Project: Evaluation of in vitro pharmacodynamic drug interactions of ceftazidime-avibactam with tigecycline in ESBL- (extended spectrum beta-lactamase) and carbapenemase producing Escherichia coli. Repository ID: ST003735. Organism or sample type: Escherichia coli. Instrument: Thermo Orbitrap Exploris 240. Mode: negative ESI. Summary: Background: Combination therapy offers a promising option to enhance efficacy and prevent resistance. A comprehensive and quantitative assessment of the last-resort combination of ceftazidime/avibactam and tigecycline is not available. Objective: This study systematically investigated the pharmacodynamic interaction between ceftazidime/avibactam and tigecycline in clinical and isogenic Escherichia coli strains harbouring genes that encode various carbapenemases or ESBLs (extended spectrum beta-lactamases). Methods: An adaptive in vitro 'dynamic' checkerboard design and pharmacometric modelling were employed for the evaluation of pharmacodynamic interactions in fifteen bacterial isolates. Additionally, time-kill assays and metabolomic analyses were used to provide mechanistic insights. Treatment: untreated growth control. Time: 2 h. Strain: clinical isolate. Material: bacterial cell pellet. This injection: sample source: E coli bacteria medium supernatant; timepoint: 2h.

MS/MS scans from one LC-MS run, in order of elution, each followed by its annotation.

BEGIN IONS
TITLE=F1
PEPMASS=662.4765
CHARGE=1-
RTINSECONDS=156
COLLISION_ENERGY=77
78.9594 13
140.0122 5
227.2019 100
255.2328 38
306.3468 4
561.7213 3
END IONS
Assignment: Fragments are those of a phosphatidylethanolamine. Mass fits PE 14:0_16:0, C35H70NO8P, as [M-H]-.
Peak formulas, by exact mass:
- 78.9594 O3P-
- 140.0122 C2H7NO4P-
- 227.2019 C14H27O2-
- 255.2328 C16H31O2-

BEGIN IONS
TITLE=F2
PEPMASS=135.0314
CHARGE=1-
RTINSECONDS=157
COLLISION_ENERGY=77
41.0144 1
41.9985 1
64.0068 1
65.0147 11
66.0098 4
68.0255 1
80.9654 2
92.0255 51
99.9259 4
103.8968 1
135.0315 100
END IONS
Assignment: Composition C5H3N4O-; not identified further.
Peak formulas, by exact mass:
- 65.0147 C3HN2- loss of C2H2N2O
- 92.0255 C4H2N3- loss of HNCO
- 135.0315 C5H3N4O- precursor

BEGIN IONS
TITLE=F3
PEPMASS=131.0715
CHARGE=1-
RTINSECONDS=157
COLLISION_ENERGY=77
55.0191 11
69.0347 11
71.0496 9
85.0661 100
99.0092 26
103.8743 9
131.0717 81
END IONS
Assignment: Composition C6H11O3-; not identified further.
Peak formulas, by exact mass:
- 55.0191 C3H3O- loss of C3H8O2
- 69.0347 C4H5O- loss of C2H6O2
- 71.0496 C4H7O- loss of C2H4O2
- 85.0661 C5H9O- loss of CH2O2
- 131.0717 C6H11O3- precursor

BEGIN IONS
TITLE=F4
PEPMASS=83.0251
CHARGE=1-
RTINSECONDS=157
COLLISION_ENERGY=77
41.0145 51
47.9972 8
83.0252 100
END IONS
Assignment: Composition C3H3N2O-; not identified further.
Chance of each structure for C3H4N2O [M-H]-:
- 0.10 1,3-Dihydroimidazol-2-one, O=c1[nH]cc[nH]1
- 0.06 Cyanoacetamide, N#CCC(N)=O
- 0.05 4H-1,3-oxazol-5-imine, N=C1CN=CO1
- 0.03 3-iminoazetidin-2-one, N=C1CNC1=O
- 0.76 something else

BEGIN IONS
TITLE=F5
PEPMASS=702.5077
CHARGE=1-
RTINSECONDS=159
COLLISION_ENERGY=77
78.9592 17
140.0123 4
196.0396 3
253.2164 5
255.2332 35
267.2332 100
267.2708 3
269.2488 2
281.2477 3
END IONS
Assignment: Level 3: PE 16:0_17:1 | C38H74NO8P | [M-H]-.
Peak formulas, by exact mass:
- 78.9592 O3P-
- 140.0123 C2H7NO4P-
- 255.2332 C16H31O2-
- 267.2332 C17H31O2-

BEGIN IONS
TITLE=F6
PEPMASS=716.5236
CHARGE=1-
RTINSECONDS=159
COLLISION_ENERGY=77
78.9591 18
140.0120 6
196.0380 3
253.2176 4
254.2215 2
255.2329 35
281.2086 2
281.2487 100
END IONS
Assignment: Level 3: PE 16:0_18:1 | C39H76NO8P | [M-H]-. Chain lengths come from the fragments; sn-positions and double-bond positions are open.
Peak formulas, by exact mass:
- 78.9591 O3P-
- 140.0120 C2H7NO4P-
- 253.2176 C16H29O2-
- 255.2329 C16H31O2-
- 281.2487 C18H33O2-

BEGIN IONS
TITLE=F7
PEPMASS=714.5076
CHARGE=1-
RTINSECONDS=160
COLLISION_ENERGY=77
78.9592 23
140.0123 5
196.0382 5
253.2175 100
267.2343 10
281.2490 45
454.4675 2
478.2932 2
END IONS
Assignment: Fragments are those of a phosphatidylethanolamine. Mass fits PE 16:1_18:1, C39H74NO8P, as [M-H]-. Chain lengths come from the fragments; sn-positions and double-bond positions are open.
Peak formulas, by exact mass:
- 78.9592 O3P-
- 140.0123 C2H7NO4P-
- 196.0382 C5H11NO5P-
- 253.2175 C16H29O2-
- 281.2490 C18H33O2-

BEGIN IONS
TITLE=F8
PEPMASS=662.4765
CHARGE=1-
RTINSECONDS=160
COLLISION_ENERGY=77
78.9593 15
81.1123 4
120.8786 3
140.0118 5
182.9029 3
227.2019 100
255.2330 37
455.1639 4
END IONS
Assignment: Level 3: PE 14:0_16:0 | C35H70NO8P | [M-H]-. Branching and the place of the chain on the backbone are not determined.
Peak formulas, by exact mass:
- 78.9593 O3P-
- 140.0118 C2H7NO4P-
- 227.2019 C14H27O2-
- 255.2330 C16H31O2-

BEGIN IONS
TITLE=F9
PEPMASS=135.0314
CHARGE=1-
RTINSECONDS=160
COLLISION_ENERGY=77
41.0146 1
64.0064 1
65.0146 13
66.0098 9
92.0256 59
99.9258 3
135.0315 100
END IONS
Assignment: Composition C5H3N4O-; not identified further. Likely class: Imidazopyrimidines.
Peak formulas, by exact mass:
- 65.0146 C3HN2- loss of C2H2N2O
- 92.0256 C4H2N3- loss of HNCO
- 135.0315 C5H3N4O- precursor

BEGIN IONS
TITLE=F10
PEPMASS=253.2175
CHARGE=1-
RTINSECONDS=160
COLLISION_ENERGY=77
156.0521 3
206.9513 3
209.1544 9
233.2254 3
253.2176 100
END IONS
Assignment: Composition C16H29O2-; not identified further. Possibly formed in the source.
Peak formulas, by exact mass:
- 209.1544 C13H21O2- loss of C3H8
- 253.2176 C16H29O2- precursor

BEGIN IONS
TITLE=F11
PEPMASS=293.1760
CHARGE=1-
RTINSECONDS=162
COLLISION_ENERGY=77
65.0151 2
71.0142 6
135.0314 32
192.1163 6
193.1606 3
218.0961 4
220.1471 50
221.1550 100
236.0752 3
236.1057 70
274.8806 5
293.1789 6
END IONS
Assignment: Unknown.

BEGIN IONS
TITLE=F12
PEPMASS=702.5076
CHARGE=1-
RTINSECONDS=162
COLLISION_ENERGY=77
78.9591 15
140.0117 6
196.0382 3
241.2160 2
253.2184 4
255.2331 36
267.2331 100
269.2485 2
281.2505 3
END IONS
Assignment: Head-group and chain ions give phosphatidylethanolamine: PE 16:0_17:1, C38H74NO8P, [M-H]-.
Peak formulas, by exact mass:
- 78.9591 O3P-
- 140.0117 C2H7NO4P-
- 253.2184 C16H29O2-
- 255.2331 C16H31O2-
- 267.2331 C17H31O2-
